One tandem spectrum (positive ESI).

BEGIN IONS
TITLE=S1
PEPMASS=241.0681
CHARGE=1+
181.0471 100 C7H10NaO4+
241.0680 97 C9H14NaO6+ (precursor)
159.0654 41 C7H11O4+
84.9599 9
69.9191 6
68.0344 6
84.8923 6
67.0549 6 C5H7+
102.1175 5
END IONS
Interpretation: triacetin, CC(=O)OCC(COC(C)=O)OC(C)=O or a close isomer (C9H14O6, [M+Na]+). (p = 0.93). Elutes at 0.1 min.
Possible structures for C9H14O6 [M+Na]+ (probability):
  triacetin, CC(=O)OCC(COC(C)=O)OC(C)=O 39%
  other 61%

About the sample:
Source: Mus musculus
Instrument: Q Exactive
Treatment: sleep deprivation
Strain: C57BL/6N
Method: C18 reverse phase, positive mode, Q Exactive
Material: serum
Extract: methanol-water (4:1)
Study: ONR Primary - plasma
